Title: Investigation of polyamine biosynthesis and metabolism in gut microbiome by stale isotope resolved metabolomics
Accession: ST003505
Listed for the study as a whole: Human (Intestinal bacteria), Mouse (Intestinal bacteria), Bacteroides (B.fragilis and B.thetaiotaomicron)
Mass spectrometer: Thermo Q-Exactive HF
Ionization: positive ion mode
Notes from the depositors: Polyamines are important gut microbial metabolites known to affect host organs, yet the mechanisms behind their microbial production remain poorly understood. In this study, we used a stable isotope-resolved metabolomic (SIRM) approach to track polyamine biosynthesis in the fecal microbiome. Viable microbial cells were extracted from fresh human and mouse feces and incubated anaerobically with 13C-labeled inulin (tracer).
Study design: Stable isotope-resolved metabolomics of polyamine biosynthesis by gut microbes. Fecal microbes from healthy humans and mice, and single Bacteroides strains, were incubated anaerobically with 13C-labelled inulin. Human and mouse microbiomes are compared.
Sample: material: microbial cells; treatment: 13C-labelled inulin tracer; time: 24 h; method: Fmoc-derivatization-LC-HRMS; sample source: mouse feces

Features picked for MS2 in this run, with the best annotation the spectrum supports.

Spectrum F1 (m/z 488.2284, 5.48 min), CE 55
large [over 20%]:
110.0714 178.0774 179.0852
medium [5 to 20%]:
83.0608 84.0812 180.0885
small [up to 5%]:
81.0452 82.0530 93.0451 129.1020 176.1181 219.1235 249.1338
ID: Ion C22H33F3N5O2S+; neutral C22H32F3N5O2S, RDBE 8; structure open.
Peak formulas, by exact mass: 83.0608 C4H7N2+; 84.0812 C5H10N+; 110.0714 C5H8N3+; 178.0774 C9H9FN3+

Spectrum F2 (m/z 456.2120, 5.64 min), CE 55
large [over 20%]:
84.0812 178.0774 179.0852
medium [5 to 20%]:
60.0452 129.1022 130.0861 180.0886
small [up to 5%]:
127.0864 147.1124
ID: Composition C24H30N3O6+; not identified further.
Peak formulas, by exact mass: 60.0452 C2H6NO+; 84.0812 C5H10N+; 129.1022 C6H13N2O+; 130.0861 C6H12NO2+; 178.0774 C14H10+•; 179.0852 C14H11+

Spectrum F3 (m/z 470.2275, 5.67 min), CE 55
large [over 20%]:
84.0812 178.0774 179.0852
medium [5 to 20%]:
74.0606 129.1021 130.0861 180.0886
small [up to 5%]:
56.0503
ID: Composition C25H32N3O6+; not identified further. Likely class: Fluorenes.
Peak formulas, by exact mass: 56.0503 C3H6N+; 74.0606 C3H8NO+; 84.0812 C5H10N+; 129.1021 C6H13N2O+; 130.0861 C6H12NO2+; 178.0774 C14H10+•; 179.0852 C14H11+

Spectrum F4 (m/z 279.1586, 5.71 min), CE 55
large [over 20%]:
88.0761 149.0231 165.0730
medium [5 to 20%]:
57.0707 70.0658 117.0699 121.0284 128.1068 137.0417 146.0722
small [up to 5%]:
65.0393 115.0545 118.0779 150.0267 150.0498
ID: C16H23O4+; most likely C16H22O4 as [M+H]+. No structure assigned.
Peak formulas, by exact mass: 57.0707 C4H9+; 117.0699 C9H9+; 121.0284 C7H5O2+; 149.0231 C8H5O3+
Chance of each structure for C16H22O4 [M+H]+: 0.24 Dibutyl phthalate, CCCCOC(=O)c1ccccc1C(=O)OCCCC; 0.08 Octyl hydrogen phthalate, CCCCCCCCOC(=O)c1ccccc1C(=O)O; 0.04 Diisobutyl phthalate, CC(C)COC(=O)c1ccccc1C(=O)OCC(C)C; 0.64 other

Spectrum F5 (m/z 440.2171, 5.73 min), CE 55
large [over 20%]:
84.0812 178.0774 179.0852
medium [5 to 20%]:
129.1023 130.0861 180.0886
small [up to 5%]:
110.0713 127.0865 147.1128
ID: C24H30N3O5+; most likely C24H29N3O5 as [M+H]+. No structure assigned.
Peak formulas, by exact mass: 84.0812 C5H10N+; 129.1023 C6H13N2O+; 130.0861 C6H12NO2+; 178.0774 C14H10+•; 179.0852 C14H11+

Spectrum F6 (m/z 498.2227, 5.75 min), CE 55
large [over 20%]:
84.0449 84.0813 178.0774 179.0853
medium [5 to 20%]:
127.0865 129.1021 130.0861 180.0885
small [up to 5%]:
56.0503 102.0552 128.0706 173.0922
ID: Composition C26H32N3O7+; not identified further.
Peak formulas, by exact mass: 84.0449 C4H6NO+; 84.0813 C5H10N+; 127.0865 C6H11N2O+; 129.1021 C6H13N2O+; 130.0861 C6H12NO2+; 178.0774 C14H10+•; 179.0853 C14H11+

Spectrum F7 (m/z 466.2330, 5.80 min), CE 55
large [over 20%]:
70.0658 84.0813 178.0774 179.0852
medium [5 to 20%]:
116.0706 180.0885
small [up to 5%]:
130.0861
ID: Composition C26H32N3O5+; not identified further.
Peak formulas, by exact mass: 70.0658 C4H8N+; 84.0813 C5H10N+; 116.0706 C5H10NO2+; 130.0861 C6H12NO2+; 178.0774 C14H10+•; 179.0852 C14H11+

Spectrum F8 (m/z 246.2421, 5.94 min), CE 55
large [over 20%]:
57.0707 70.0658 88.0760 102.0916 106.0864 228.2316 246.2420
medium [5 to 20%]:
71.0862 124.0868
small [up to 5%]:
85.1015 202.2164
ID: Composition C14H32NO2+; not identified further.
Peak formulas, by exact mass: 57.0707 C4H9+; 71.0862 C5H11+; 228.2316 C14H30NO+; 246.2420 precursor

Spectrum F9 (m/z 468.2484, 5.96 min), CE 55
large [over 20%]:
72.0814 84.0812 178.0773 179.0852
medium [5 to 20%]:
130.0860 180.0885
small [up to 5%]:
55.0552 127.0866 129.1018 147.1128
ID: Composition C26H34N3O5+; not identified further.
Peak formulas, by exact mass: 72.0814 C4H10N+; 84.0812 C5H10N+; 130.0860 C6H12NO2+; 178.0773 C14H10+•; 179.0852 C14H11+

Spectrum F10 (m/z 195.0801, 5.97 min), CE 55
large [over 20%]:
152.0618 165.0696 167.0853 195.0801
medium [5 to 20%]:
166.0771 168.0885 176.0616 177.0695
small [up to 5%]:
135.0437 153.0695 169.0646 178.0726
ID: Composition C14H11O+; not identified further. Possibly formed in the source.
Peak formulas, by exact mass: 152.0618 C12H8+•; 165.0696 C13H9+; 167.0853 C13H11+; 176.0616 C14H8+•; 177.0695 C14H9+; 195.0801 precursor

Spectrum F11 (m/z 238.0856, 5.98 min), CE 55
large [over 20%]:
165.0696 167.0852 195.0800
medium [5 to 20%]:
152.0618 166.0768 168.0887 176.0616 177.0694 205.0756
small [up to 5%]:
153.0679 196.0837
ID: Composition C15H12NO2+; not identified further.
Peak formulas, by exact mass: 152.0618 C12H8+•; 165.0696 C13H9+; 167.0852 C13H11+; 177.0694 C14H9+; 195.0800 C14H11O+

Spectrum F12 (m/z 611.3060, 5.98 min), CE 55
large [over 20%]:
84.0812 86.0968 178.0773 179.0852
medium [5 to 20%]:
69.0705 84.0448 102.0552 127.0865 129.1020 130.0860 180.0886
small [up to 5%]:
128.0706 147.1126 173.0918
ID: Composition C32H43N4O8+; not identified further. Likely class: Polypeptides.
Peak formulas, by exact mass: 69.0705 C5H9+; 84.0448 C4H6NO+; 84.0812 C5H10N+; 86.0968 C5H12N+; 102.0552 C4H8NO2+; 127.0865 C6H11N2O+; 129.1020 C6H13N2O+; 130.0860 C6H12NO2+; 173.0918 C7H13N2O3+; 178.0773 C14H10+•; 179.0852 C14H11+
